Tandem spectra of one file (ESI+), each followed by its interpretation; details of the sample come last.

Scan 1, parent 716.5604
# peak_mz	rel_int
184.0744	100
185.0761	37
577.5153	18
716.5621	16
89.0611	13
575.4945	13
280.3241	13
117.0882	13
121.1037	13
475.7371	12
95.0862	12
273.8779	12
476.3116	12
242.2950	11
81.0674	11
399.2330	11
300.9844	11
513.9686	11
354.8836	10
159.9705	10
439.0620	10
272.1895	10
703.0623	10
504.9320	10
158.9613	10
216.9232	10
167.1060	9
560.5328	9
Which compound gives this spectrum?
ether phosphatidylcholine; PC O-32:2; C40H78NO7P; [M+H]+. Eluted at 10.3 min.
Fragment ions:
  m/z 95.0862 C7H11+
  m/z 167.1060 C10H15O2+
  m/z 476.3116 C24H47NO6P+
  m/z 577.5153 C37H69O4+
  m/z 716.5621 precursor

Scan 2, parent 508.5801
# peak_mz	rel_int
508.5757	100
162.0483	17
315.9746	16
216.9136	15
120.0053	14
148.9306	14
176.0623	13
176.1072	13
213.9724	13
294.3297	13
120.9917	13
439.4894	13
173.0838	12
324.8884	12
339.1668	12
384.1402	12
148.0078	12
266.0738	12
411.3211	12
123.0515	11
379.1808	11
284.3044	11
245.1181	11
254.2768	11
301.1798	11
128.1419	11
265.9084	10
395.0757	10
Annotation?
Not annotated. Eluted at 11.2 min.

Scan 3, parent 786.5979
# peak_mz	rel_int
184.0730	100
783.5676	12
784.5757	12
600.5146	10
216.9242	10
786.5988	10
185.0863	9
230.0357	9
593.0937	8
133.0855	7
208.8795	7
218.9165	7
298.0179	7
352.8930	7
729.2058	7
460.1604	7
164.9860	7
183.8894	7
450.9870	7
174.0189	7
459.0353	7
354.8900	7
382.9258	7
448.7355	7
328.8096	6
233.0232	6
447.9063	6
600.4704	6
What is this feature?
[M+H]+ of PC 36:2, C44H84NO8P (rule-based lipid annotation). Sum composition; the individual chains are not resolved. Eluted at 11.9 min.
Fragment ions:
  m/z 600.5146 C35H71NO4P+
  m/z 786.5988 precursor

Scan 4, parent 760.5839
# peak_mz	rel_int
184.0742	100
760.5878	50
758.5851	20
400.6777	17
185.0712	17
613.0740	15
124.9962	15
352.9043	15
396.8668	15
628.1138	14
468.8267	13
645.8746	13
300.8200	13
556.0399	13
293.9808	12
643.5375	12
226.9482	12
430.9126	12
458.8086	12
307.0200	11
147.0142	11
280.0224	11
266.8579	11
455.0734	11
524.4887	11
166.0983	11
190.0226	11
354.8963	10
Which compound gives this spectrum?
phosphatidylcholine; PC 34:1; C42H82NO8P; [M+H]+. Sum composition; the individual chains are not resolved. Eluted at 12.0 min.

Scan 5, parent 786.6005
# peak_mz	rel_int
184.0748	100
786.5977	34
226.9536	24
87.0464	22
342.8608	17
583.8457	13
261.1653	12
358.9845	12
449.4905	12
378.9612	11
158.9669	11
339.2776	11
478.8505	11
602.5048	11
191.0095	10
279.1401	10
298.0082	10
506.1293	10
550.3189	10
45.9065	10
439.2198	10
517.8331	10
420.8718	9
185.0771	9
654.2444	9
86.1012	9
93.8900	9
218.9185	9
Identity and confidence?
PC 36:2, C44H84NO8P, [M+H]+; phosphatidylcholine by its class-specific fragments. Eluted at 12.1 min.
Fragment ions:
  m/z 191.0095 C6H8O5P+
  m/z 261.1653 C20H21+
  m/z 786.5977 precursor

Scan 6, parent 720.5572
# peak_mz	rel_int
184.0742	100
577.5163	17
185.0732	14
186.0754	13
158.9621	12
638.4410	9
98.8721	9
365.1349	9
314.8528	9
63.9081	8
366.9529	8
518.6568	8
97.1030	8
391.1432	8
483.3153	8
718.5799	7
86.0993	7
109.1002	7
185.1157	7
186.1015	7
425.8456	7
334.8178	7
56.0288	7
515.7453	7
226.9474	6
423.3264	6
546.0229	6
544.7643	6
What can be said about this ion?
PC 31:0, C39H78NO8P, [M+H]+; phosphatidylcholine by its class-specific fragments. Eluted at 13.3 min.
Fragment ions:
  m/z 109.1002 C8H13+
  m/z 186.0754 C8H12NO4+
  m/z 577.5163 C37H69O4+

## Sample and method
Mass spectrometer: maXis
Run type: blank
Method: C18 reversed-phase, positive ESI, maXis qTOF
Dataset: Cross Sectional CF Sputum Samples
